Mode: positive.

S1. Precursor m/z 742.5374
601.518 100 C39H69O4+
603.531 71 C39H71O4+
602.520 46
604.542 14
599.502 13 C39H67O4+
265.251 12 C18H33O+
600.505 10
597.486 9
605.545 8
263.240 5
339.285 5
309.303 5
308.291 4
241.069 4
-> Fragments are those of a phosphatidylethanolamine. Mass fits PE 36:3, C41H76NO8P, as [M+H]+. Eluted at 8.9 min.

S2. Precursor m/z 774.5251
184.072 100
575.510 81
576.505 37
589.514 35
693.983 25
574.493 23 C33H69NO4P+
295.265 18
605.544 17
632.577 16
239.230 15
355.030 15
521.204 14
560.599 14
562.494 14 C32H69NO4P+
-> Lipid: PS 35:2 (C41H76NO10P, [M+H]+). Sum composition; the individual chains are not resolved. Eluted at 8.9 min.

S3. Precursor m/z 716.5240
575.500 100
576.512 33 C33H71NO4P+
239.236 16 C16H31O+
579.367 14
593.366 14
577.543 13
574.485 12
577.518 11
601.503 10
282.276 10
600.514 9 C35H71NO4P+
263.219 9
678.998 8
599.499 8
-> Lipid: PE 34:2 (C39H74NO8P, [M+H]+). Eluted at 10.2 min.

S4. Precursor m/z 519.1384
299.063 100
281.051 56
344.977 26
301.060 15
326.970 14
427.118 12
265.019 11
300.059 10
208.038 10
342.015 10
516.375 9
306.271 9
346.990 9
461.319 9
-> No annotation. Eluted at 9.4 min.

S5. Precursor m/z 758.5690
575.504 100 C37H67O4+
184.073 65 C5H15NO4P+
576.505 29
350.267 9
239.237 6 C16H31O+
313.274 6 C19H37O3+
337.276 5
263.234 5
577.523 4
355.071 3
314.288 3
617.575 2
-> PC 34:2, C42H80NO8P, [M+H]+; phosphatidylcholine by its class-specific fragments. Only the total of carbons and double bonds is known. Eluted at 9.3 min.

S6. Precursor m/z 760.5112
575.501 100 C37H67O4+
184.073 48
576.507 32
577.510 9
350.268 7 C21H36NO3+
239.237 7 C16H31O+
337.274 5 C21H37O3+
263.238 3
313.274 2
-> [M+H]+ of PS 34:2, C40H74NO10P (rule-based lipid annotation). Eluted at 9.0 min.

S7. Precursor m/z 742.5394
601.521 100 C39H69O4+
603.534 75 C39H71O4+
602.522 50
599.504 21 C39H67O4+
184.074 18 C5H15NO4P+
241.071 17
604.535 16
600.508 10
605.556 9
339.291 9
598.486 6
223.060 5 C11H11O5+
267.264 5
264.239 5
-> Ion formula C41H77NO8P+; adduct and structure open. Estimated probability 0.99. Eluted at 9.4 min.

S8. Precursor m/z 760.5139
575.504 100 C37H67O4+
184.073 80
576.506 25
263.240 13
185.079 10
577.506 10
350.267 6
337.278 6
502.341 5
496.348 4
314.279 4
393.243 4 C26H33O3+
239.237 3
650.359 3
-> PS 34:2, C40H74NO10P, [M+H]+; phosphatidylserine by its class-specific fragments. Only the total of carbons and double bonds is known. Eluted at 8.0 min.

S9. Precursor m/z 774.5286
184.073 100 C5H15NO4P+
575.505 74 C37H67O4+
576.508 30
588.507 10
355.066 10
589.519 10 C38H69O4+
299.056 10 C16H11O6+
185.073 9
631.566 8
740.423 8
429.102 7
417.664 7
189.006 7
253.271 7
-> Lipid PS 35:2 (C41H76NO10P, [M+H]+); chains and positions are not fixed. Estimated probability 0.90. Eluted at 9.0 min.

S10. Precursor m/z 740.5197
599.502 100 C39H67O4+
603.536 39 C39H71O4+
600.506 33
597.483 26 C32H70O7P+
598.490 18
575.497 15
263.239 14
576.507 12
337.271 12
601.519 11 C39H69O4+
603.739 10
339.294 10
626.951 10
385.224 9
-> Level 3: PE 36:4 | C41H74NO8P | [M+H]+. Eluted at 8.2 min.

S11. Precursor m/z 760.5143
184.073 100
575.504 65 C37H67O4+
576.510 27 C33H71NO4P+
350.266 8
185.077 7
263.234 6
577.509 5
337.279 3
561.487 3
480.332 3
177.169 3
286.777 3
621.492 3
719.456 3
-> Level 3: PS 34:2 | C40H74NO10P | [M+H]+. Eluted at 7.9 min.

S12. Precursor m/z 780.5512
184.073 100 C5H15NO4P+
597.483 31 C32H70O7P+
721.486 24
780.560 22 precursor
355.072 18
356.075 17
722.479 16
299.063 14
575.504 14 C37H67O4+
357.072 12 C15H18O8P+
300.062 10 C12H15NO6P+
360.025 10
719.524 10
343.016 10
-> Lipid: PC 36:5 (C44H78NO8P, [M+H]+). Eluted at 10.2 min.

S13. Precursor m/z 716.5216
575.505 100 C37H67O4+
576.508 43
593.371 22
599.497 17
577.506 16
600.502 11
716.517 11 precursor
574.493 10 C33H69NO4P+
307.280 9
293.088 9
266.035 8
319.270 8
453.220 8
579.353 8
-> Lipid: PE 34:2 (C39H74NO8P, [M+H]+). Only the total of carbons and double bonds is known. Eluted at 10.1 min.

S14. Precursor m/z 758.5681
575.504 100 C37H67O4+
184.073 71 C5H15NO4P+
576.506 22
350.270 7 C21H36NO3+
313.273 6 C19H37O3+
239.236 5 C16H31O+
337.269 4
577.511 4
263.242 3
185.081 2
758.571 2 precursor
314.278 2
-> [M+H]+ of PC 34:2, C42H80NO8P (rule-based lipid annotation). Sum composition; the individual chains are not resolved. Eluted at 8.4 min.

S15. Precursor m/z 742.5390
603.537 100 C39H71O4+
601.520 88 C39H69O4+
599.502 53 C39H67O4+
602.524 44 C35H73NO4P+
221.046 39
604.535 27
598.491 24
633.432 22
605.549 21 C39H73O4+
265.251 18 C18H33O+
600.493 18
341.307 17 C24H39N+•
184.080 17
337.280 15
-> [M+H]+ of PE 36:3, C41H76NO8P (rule-based lipid annotation). Eluted at 9.7 min.

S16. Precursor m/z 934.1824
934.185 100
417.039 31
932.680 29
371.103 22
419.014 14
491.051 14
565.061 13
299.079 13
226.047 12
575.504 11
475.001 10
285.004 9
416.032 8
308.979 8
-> Unassigned. Eluted at 9.5 min.

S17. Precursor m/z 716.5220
575.502 100 C37H67O4+
576.508 45
577.515 27
713.115 23
239.240 16
714.123 10
189.163 8 C14H21+
467.243 8
323.132 7
447.677 7
184.076 7 C12H10NO+
603.530 7
233.226 7 C17H29+
321.140 6
-> Ion formula C39H75NO8P+; adduct and structure open. Class: Glycerophospholipids. Estimated probability 1.00. Eluted at 8.1 min.

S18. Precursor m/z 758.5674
575.503 100 C37H67O4+
184.073 69 C5H15NO4P+
576.504 20
350.269 8 C21H36NO3+
337.269 5
263.232 5
313.273 4
577.504 4
351.275 2
185.079 2
561.488 2
548.541 2
242.036 2
-> Fragments are those of a phosphatidylcholine. Mass fits PC 34:2, C42H80NO8P, as [M+H]+. Eluted at 9.2 min.

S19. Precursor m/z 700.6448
282.278 100 C18H36NO+
300.289 60 C18H38NO2+
355.072 42
264.269 41 C18H34N+
664.624 38 C42H82NO4+ loss of 2 H2O
252.269 37 C17H34N+
359.025 37
682.636 32 C42H84NO5+ loss of H2O
681.658 25
299.058 24
265.255 23
356.065 19
680.654 18
341.015 16
-> Ion formula C42H86NO6+; adduct and structure open. Estimated probability 0.98. Eluted at 10.1 min.

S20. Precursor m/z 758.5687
575.503 100 C37H67O4+
184.073 63 C5H15NO4P+
576.506 34
263.240 9
313.271 6
239.234 6
185.073 5
577.511 4
350.267 4
314.274 3
337.272 3
-> Fragments are those of a phosphatidylcholine. Mass fits PC 34:2, C42H80NO8P, as [M+H]+. Only the total of carbons and double bonds is known. Eluted at 8.9 min.

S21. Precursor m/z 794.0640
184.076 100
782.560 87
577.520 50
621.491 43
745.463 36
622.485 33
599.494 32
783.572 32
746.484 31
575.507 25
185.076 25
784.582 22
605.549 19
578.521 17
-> Not annotated. Eluted at 8.6 min.

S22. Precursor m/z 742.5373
603.527 100
601.518 79 C39H69O4+
602.519 48
241.066 39
604.536 31
599.504 27 C39H67O4+
633.430 26
605.547 22 C39H73O4+
223.052 17 C11H12O3P+
239.056 16
577.519 14 C37H69O4+
337.275 13
184.075 13 C12H10NO+
259.237 11
-> Ion formula C41H77NO8P+; adduct and structure open. Class: Glycerophospholipids. Estimated probability 0.96. Eluted at 9.7 min.

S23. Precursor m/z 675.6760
338.343 100 C22H44NO+
321.314 38 C22H41O+
303.305 28 C22H39+
339.347 19
322.321 13
198.184 9 C12H24NO+
304.311 7
212.198 6
226.216 5 C14H28NO+
205.202 5
254.247 5 C16H32NO+
191.179 4 C14H23+
575.506 4
268.265 4
-> Ion formula C44H87N2O2+; adduct and structure open. Class: Fatty Acyls. Estimated probability 1.00. Eluted at 9.2 min.

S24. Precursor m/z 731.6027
184.073 100 C5H15NO4P+
589.551 19
185.078 16
306.280 14 C20H36NO+
591.562 14
587.503 13
592.561 9
590.546 8
469.174 8
729.432 8
285.257 7 C21H33+
249.225 7
588.219 7
338.203 7
-> [M+H]+ of SM 36:1;O2, C41H83N2O6P (rule-based lipid annotation). Eluted at 9.1 min.

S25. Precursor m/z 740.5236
599.500 100
600.503 45
264.244 25
337.271 22
544.489 19 C39H62N+
415.264 16
556.504 15
603.528 15
185.039 14
374.079 13
550.840 12
268.925 12
553.590 12
508.050 10
-> PE 36:4, C41H74NO8P, [M+H]+; phosphatidylethanolamine by its class-specific fragments. Eluted at 7.5 min.

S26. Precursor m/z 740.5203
599.503 100 C39H67O4+
603.534 26 C39H71O4+
600.507 21
319.262 15 C21H35O2+
601.506 11
337.269 10
471.272 10
225.032 9 C10H10O4P+
702.880 9
263.238 8
703.070 8
627.501 8
575.492 7
270.276 7
-> PE 36:4, C41H74NO8P, [M+H]+; phosphatidylethanolamine by its class-specific fragments. Eluted at 8.0 min.

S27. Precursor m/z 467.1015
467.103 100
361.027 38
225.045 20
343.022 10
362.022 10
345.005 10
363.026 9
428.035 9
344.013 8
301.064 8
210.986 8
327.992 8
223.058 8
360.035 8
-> No annotation. Eluted at 10.1 min.

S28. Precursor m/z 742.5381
601.518 100 C39H69O4+
602.519 52
603.532 52 C39H71O4+
604.535 23
599.497 16
600.505 16
337.273 13 C21H37O3+
247.244 12
265.253 12 C18H33O+
598.480 12
308.293 12 C20H38NO+
263.236 11 C18H31O+
696.466 8
338.280 7 C17H41NO3P+
-> Ion formula C41H77NO8P+; adduct and structure open. Class: Glycerophospholipids. Estimated probability 0.99. Eluted at 8.6 min.

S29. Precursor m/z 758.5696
575.503 100 C37H67O4+
184.073 77 C5H15NO4P+
576.505 29
263.239 7
313.273 6 C19H37O3+
185.075 5
239.239 4
337.274 3
319.272 2
264.244 2
350.273 2
-> phosphatidylcholine; PC 34:2; C42H80NO8P; [M+H]+. Eluted at 9.0 min.

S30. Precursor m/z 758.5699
184.075 100 C12H10NO+
575.503 55 C37H67O4+
576.506 14
574.496 7
304.273 5
185.073 5
350.264 5
487.132 4
573.482 4
239.233 4
577.505 4
361.172 4
523.833 4
425.841 4
-> phosphatidylcholine; PC 34:2; C42H80NO8P; [M+H]+. Only the total of carbons and double bonds is known. Eluted at 7.8 min.

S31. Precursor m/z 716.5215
575.503 100 C37H67O4+
576.505 42
577.513 11
263.235 8
337.274 4 C21H37O3+
306.279 4
239.235 3
184.076 3
578.511 2
307.287 2
313.272 2
-> PE 34:2, C39H74NO8P, [M+H]+; phosphatidylethanolamine by its class-specific fragments. Eluted at 8.3 min.

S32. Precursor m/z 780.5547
184.074 100 C5H15NO4P+
598.498 15
654.887 13
780.554 10 precursor
681.532 10
271.085 10
613.056 9
777.059 9
549.484 8
392.950 8
366.721 7
255.105 7
598.552 7
207.987 7
-> phosphatidylcholine; PC 36:5; C44H78NO8P; [M+H]+. Sum composition; the individual chains are not resolved. Eluted at 7.2 min.

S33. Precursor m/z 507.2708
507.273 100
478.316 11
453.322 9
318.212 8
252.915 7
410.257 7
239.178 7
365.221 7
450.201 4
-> Not annotated. Eluted at 7.7 min.

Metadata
Acquired on: maXis
This injection: method: C18 reversed phase, ESI, maXis Q-TOF; run type: blank
Dataset: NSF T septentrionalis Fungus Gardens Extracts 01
